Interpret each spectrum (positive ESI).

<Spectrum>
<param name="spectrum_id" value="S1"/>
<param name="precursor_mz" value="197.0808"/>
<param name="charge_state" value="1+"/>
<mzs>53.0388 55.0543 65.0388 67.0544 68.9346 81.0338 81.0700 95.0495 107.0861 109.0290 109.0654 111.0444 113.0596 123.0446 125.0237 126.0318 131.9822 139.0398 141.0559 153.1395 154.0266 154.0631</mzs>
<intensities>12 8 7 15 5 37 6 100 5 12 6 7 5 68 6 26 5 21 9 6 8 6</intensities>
<ion>"C4H5+ (loss of C6H8O4)" "C4H7+ (loss of C6H6O4)" "C5H5+ (loss of C5H8O4)" "C5H7+ (loss of C5H6O4)" "" "C5H5O+ (loss of C5H8O3)" "C6H9+ (loss of C4H4O4)" "C6H7O+ (loss of C4H6O3)" "C8H11+ (loss of C2H2O4)" "C6H5O2+ (loss of C4H8O2)" "C7H9O+ (loss of C3H4O3)" "C6H7O2+ (loss of C4H6O2)" "C6H9O2+ (loss of C4H4O2)" "C7H7O2+ (loss of C3H6O2)" "C6H5O3+ (loss of C4H8O)" "C6H6O3+•" "" "" "" "" "" ""</ion>
</Spectrum>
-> Ion formula C10H13O4+; adduct and structure open. Elutes at 233 s.

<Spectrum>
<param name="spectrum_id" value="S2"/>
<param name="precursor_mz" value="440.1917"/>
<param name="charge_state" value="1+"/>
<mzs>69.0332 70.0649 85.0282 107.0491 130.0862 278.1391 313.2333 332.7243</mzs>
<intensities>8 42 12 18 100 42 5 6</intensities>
<ion>"C4H5O+" "C4H8N+" "C4H5O2+" "C7H7O+" "C6H12NO2+" "C15H20NO4+ (loss of C6H10O5)" "" ""</ion>
</Spectrum>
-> Tentative composition C21H30NO9+. Elutes at 247 s.

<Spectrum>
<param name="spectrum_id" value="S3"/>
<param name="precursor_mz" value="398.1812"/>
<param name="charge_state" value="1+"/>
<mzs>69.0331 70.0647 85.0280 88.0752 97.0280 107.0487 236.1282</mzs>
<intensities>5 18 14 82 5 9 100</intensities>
<ion>"C4H5O+" "C4H8N+" "C4H5O2+" "C4H10NO+" "C5H5O2+" "C7H7O+" "C13H18NO3+ (loss of C6H10O5)"</ion>
</Spectrum>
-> Ion formula C19H28NO8+; adduct and structure open. Elutes at 199 s.

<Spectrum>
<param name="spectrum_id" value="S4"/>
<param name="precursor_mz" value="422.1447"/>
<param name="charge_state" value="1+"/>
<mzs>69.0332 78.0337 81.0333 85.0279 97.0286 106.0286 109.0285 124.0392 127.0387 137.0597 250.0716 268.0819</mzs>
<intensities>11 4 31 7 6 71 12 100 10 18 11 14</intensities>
<ion>"C4H5O+" "C5H4N+" "C5H5O+" "C4H5O2+" "C5H5O2+" "C6H4NO+" "C6H5O2+" "C6H6NO2+" "C6H7O3+" "C8H9O2+" "" "C12H14NO6+ (loss of C8H10O3)"</ion>
</Spectrum>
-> Ion formula C20H24NO9+; adduct and structure open. Likely class: Organooxygen compounds. Elutes at 240 s.

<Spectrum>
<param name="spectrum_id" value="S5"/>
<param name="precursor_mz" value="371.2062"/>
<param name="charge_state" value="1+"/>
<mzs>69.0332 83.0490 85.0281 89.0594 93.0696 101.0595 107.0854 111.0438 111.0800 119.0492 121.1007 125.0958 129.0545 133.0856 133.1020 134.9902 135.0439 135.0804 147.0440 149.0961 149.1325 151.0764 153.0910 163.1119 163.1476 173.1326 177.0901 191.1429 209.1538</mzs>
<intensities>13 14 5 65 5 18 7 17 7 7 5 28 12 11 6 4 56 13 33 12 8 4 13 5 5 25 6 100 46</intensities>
<ion>"C4H5O+" "C5H7O+" "C4H5O2+" "C4H9O2+" "C7H9+" "C5H9O2+" "C8H11+" "C6H7O2+" "C7H11O+" "C8H7O+" "C9H13+" "C8H13O+" "C6H9O3+" "C6H13O3+" "" "" "C8H7O2+" "C9H11O+" "C9H7O2+" "C10H13O+" "C11H17+" "" "C9H13O2+" "C11H15O+" "C12H19+" "C13H17+ (loss of C6H14O7)" "C11H13O2+ (loss of C8H18O5)" "C13H19O+ (loss of C6H12O6)" "C13H21O2+ (loss of C6H10O5)"</ion>
</Spectrum>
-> Ion formula C19H31O7+; adduct and structure open. Elutes at 230 s.

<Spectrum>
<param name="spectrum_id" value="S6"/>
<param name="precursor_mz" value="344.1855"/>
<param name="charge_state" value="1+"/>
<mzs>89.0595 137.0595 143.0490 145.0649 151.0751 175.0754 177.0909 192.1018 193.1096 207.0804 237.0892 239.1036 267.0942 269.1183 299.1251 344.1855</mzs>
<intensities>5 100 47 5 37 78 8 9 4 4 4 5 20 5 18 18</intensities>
<ion>"" "C8H9O2+" "C10H7O+" "C10H9O+ (loss of C10H17NO3)" "C9H11O2+ (loss of C11H15NO2)" "C11H11O2+ (loss of C9H15NO2)" "C11H13O2+ (loss of C9H13NO2)" "C11H14NO2+ (loss of C9H12O2)" "" "" "" "" "" "" "" "C20H26NO4+ (precursor)"</ion>
</Spectrum>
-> Tembetarine, COc1ccc(CC2c3cc(O)c(OC)cc3CC[N+]2(C)C)cc1O or a close isomer (C20H26NO4, [M]+). Likely class: Isoquinolines and derivatives. Elutes at 234 s.
Possible structures for C20H26NO4 [M]+ (probability): COc1cc(CC2c3cc(O)c(OC)cc3CC[N+]2(C)C)ccc1O, p=6%; Tembetarine, COc1ccc(CC2c3cc(O)c(OC)cc3CC[N+]2(C)C)cc1O, p=5%; COc1ccc(CC2c3cc(OC)c(O)cc3CC[N+]2(C)C)cc1O, p=4%; something else, p=85%

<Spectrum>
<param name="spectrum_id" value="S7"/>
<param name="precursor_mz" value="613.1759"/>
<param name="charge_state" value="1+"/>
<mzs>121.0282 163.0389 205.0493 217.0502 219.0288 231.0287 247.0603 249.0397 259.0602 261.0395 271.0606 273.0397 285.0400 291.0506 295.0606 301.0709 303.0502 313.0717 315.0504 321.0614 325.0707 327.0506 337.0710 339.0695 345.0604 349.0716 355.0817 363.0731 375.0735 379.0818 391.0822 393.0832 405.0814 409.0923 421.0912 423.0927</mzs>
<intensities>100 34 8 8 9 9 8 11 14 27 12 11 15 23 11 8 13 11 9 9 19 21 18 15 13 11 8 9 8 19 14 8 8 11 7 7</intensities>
<ion>"C7H5O2+" "C9H7O3+" "C11H9O4+" "" "C11H7O5+" "C12H7O5+" "C13H11O5+" "C12H9O6+" "C14H11O5+" "C13H9O6+" "" "C14H9O6+" "" "" "" "C16H13O6+" "C15H11O7+" "" "C16H11O7+" "" "C18H13O6+" "" "C19H13O6+" "C15H15O9+" "C17H13O8+" "" "C19H15O7+" "" "" "" "" "" "C19H17O10+" "" "" "C19H19O11+ (loss of C8H14O5)"</ion>
</Spectrum>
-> Likely formula C27H32O16 ([M+H]+, ion C27H33O16+). Elutes at 196 s.
Possible structures for C27H32O16 [M+H]+ (probability): O=C(CC(=O)c1c(O)c(C2OC(CO)C(O)C(O)C2O)c(O)c(C2OC(CO)C(O)C(O)C2O)c1O)c1ccc(O)cc1, p=48%; O=C1CC(O)(c2ccc(O)cc2)Oc2c1c(O)c(C1OC(CO)C(O)C(O)C1O)c(O)c2C1OC(CO)C(O)C(O)C1O, p=11%; something else, p=41%

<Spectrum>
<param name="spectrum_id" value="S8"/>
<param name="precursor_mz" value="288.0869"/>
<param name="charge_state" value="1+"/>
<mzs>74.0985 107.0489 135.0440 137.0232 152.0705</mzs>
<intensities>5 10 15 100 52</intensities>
<ion>"" "C7H7O+ (loss of C8H7NO4)" "C8H7O2+ (loss of C7H7NO3)" "C7H5O3+ (loss of C8H9NO2)" "C8H10NO2+ (loss of C7H4O3)"</ion>
</Spectrum>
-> Likely formula C15H13NO5 ([M+H]+, ion C15H14NO5+). Elutes at 196 s.
Possible structures for C15H13NO5 [M+H]+ (probability): 2-[(2,4-dihydroxybenzoyl)amino]-2-phenylacetic acid, O=C(NC(C(=O)O)c1ccccc1)c1ccc(O)cc1O, p=11%; 2-[(2,6-dihydroxybenzoyl)amino]-2-phenylacetic acid, O=C(NC(C(=O)O)c1ccccc1)c1c(O)cccc1O, p=6%; something else, p=83%

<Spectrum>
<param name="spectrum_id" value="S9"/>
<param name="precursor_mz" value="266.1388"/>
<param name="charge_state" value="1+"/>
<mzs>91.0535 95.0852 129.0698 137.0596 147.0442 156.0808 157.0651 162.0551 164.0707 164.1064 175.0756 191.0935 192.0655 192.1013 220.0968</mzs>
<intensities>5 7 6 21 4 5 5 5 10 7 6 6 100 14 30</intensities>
<ion>"C7H7+ (loss of C7H13NO4)" "C7H11+ (loss of C7H9NO4)" "C10H9+ (loss of C4H11NO4)" "C8H9O2+ (loss of C6H11NO2)" "C9H7O2+ (loss of C5H13NO2)" "C11H10N+ (loss of C3H10O4)" "C11H9O+ (loss of C3H11NO3)" "C9H8NO2+ (loss of C5H12O2)" "C9H10NO2+ (loss of C5H10O2)" "C10H14NO+ (loss of C4H6O3)" "C11H11O2+ (loss of C3H9NO2)" "" "C10H10NO3+ (loss of C4H10O)" "C11H14NO2+ (loss of C3H6O2)" "C12H14NO3+ (loss of C2H6O)"</ion>
</Spectrum>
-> Ion formula C14H20NO4+; adduct and structure open. Elutes at 238 s.

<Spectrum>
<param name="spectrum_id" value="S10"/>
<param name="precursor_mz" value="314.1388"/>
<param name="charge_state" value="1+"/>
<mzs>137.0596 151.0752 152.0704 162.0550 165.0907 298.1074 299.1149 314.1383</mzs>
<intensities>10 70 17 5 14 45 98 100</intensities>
<ion>"C8H9O2+ (loss of C10H11NO2)" "C9H11O2+ (loss of C9H9NO2)" "C8H10NO2+ (loss of C10H10O2)" "C9H8NO2+ (loss of C9H12O2)" "C10H13O2+ (loss of C8H7NO2)" "C17H16NO4+ (loss of CH4)" "C17H17NO4+•" "C18H20NO4+ (precursor)"</ion>
</Spectrum>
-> Likely formula C18H19NO4 ([M+H]+, ion C18H20NO4+). Elutes at 201 s.

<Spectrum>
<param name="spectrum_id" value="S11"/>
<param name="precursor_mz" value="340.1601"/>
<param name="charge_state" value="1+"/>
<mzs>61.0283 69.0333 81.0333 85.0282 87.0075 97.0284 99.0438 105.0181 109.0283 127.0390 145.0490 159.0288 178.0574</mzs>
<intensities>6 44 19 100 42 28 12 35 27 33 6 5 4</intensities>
<ion>"C2H5O2+" "C4H5O+" "C5H5O+" "C4H5O2+" "C3H3O3+" "C5H5O2+" "C5H7O2+" "C3H5O4+" "C6H5O2+" "C6H7O3+" "C6H9O4+ (loss of C7H17NO5)" "C6H7O5+ (loss of C7H19NO4)" ""</ion>
</Spectrum>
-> Ion formula C13H26NO9+; adduct and structure open. Elutes at 232 s.

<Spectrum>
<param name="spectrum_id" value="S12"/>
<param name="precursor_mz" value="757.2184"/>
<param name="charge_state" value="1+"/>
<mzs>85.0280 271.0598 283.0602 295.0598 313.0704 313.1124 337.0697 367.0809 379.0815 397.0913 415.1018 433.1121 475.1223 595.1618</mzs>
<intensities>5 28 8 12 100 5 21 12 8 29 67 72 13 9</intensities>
<ion>"C4H5O2+" "C15H11O5+" "C16H11O5+" "C17H11O5+" "C17H13O6+" "C11H21O10+" "C19H13O6+" "C20H15O7+" "C21H15O7+" "C21H17O8+" "C21H19O9+" "C21H21O10+" "C23H23O11+" ""</ion>
</Spectrum>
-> Ion formula C33H41O20+; adduct and structure open. Likely class: Flavonoids. Elutes at 210 s.

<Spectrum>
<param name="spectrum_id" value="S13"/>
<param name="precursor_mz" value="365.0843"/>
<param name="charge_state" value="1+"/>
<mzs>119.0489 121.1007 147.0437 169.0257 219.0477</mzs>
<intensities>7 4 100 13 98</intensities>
<ion>"C8H7O+" "C9H13+" "C9H7O2+" "C9H6NaO2+ (loss of C6H12O7)" "C6H12NaO7+ (loss of C9H6O2)"</ion>
</Spectrum>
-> Likely formula C15H18O9 ([M+Na]+, ion C15H18NaO9+). Elutes at 199 s.
Possible structures for C15H18O9 [M+Na]+ (probability): O=C(C=Cc1ccc(O)cc1)OC(=O)C(O)C(O)C(O)C(O)CO, p=9%; O=C(C=Cc1ccc(O)cc1)OC(C(=O)O)C(O)C(O)C(O)CO (in silico), p=7%; O=C(C=Cc1ccc(O)cc1)OOCC1OC(O)C(O)C(O)C1O (in silico), p=3%; something else, p=81%

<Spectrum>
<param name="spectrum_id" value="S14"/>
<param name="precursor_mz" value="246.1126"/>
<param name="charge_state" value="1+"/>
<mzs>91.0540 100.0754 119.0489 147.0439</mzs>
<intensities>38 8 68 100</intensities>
<ion>"C7H7+ (loss of C7H9NO3)" "C5H10NO+ (loss of C9H6O2)" "C8H7O+ (loss of C6H9NO2)" "C9H7O2+ (loss of C5H9NO)"</ion>
</Spectrum>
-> Ion formula C14H16NO3+; adduct and structure open. Elutes at 238 s.

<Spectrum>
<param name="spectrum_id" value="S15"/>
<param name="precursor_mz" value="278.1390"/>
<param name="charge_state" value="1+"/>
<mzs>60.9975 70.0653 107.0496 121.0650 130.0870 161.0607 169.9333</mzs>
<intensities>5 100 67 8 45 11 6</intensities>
<ion>"" "C4H8N+" "C7H7O+ (loss of C8H13NO3)" "C8H9O+ (loss of C7H11NO3)" "" "" ""</ion>
</Spectrum>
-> Likely formula C15H19NO4 ([M+H]+, ion C15H20NO4+). Elutes at 246 s.
Possible structures for C15H19NO4 [M+H]+ (probability): CC(=O)OC1CCN(C(=O)CCc2ccc(O)cc2)C1 (in silico), p=11%; something else, p=89%

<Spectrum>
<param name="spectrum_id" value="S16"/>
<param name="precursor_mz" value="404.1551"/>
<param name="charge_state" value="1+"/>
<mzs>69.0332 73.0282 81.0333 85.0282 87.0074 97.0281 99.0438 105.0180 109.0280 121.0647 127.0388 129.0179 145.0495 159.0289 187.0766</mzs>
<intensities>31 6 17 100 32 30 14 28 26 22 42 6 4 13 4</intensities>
<ion>"C4H5O+" "C3H5O2+" "C5H5O+" "C4H5O2+" "C3H3O3+" "C5H5O2+" "C5H7O2+" "C3H5O4+" "C6H5O2+" "C8H9O+" "C6H7O3+" "C5H5O4+" "C6H9O4+" "C6H7O5+" ""</ion>
</Spectrum>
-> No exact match. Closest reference: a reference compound, Cc1cc(OC2OC(COC(=O)CC(=O)O)C(O)C(O)C2O)c(C(C)C)cc1O ([M+NH4]+ 432.1864), shifted by -28.0313 (-C2H4). (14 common, 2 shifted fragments) Likely C17H22O10, observed as [M+NH4]+. The scaffold is a hypothesis. Elutes at 227 s.

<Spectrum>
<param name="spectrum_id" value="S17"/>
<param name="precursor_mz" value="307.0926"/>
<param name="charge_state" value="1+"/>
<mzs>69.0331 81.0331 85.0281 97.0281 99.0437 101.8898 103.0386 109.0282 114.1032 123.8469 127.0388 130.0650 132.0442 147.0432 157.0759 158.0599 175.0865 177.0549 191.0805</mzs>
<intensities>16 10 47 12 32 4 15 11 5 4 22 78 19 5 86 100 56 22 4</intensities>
<ion>"C4H5O+" "C5H5O+" "C4H5O2+" "C5H5O2+" "C5H7O2+" "" "C4H7O3+" "C6H5O2+ (loss of C8H10N2O4)" "" "" "C6H7O3+ (loss of C8H8N2O3)" "C9H8N+ (loss of C5H7NO6)" "C8H6NO+ (loss of C6H9NO5)" "C9H7O2+ (loss of C5H8N2O4)" "C10H9N2+ (loss of C4H6O6)" "C10H8NO+ (loss of C4H7NO5)" "C10H11N2O+ (loss of C4H4O5)" "C10H9O3+ (loss of C4H6N2O3)" "C10H11N2O2+ (loss of C4H4O4)"</ion>
</Spectrum>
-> Likely formula C14H14N2O6 ([M+H]+, ion C14H15N2O6+). Elutes at 220 s.

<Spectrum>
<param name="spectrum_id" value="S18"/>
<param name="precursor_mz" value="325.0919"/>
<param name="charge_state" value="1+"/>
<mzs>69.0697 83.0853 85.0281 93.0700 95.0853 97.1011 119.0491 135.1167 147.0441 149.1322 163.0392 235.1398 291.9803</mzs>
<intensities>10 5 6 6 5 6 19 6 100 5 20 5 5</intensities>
<ion>"C5H9+" "C6H11+" "C4H5O2+" "C7H9+" "C7H11+" "C7H13+" "C8H7O+" "" "C9H7O2+ (loss of C6H10O6)" "" "C9H7O3+ (loss of C6H10O5)" "" ""</ion>
</Spectrum>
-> Ion formula C15H17O8+; adduct and structure open. Likely class: Cinnamic acids and derivatives. Elutes at 195 s.

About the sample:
Organism or sample type: Piper
Instrument: Orbitrap ID-X
Preparation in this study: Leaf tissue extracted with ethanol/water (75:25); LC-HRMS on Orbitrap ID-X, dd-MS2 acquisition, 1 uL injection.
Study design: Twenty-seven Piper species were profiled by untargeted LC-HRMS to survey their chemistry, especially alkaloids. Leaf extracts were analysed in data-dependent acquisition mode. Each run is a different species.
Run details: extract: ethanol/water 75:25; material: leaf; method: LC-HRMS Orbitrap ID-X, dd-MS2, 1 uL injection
Study: Piper Plants LC-HRMS Screening
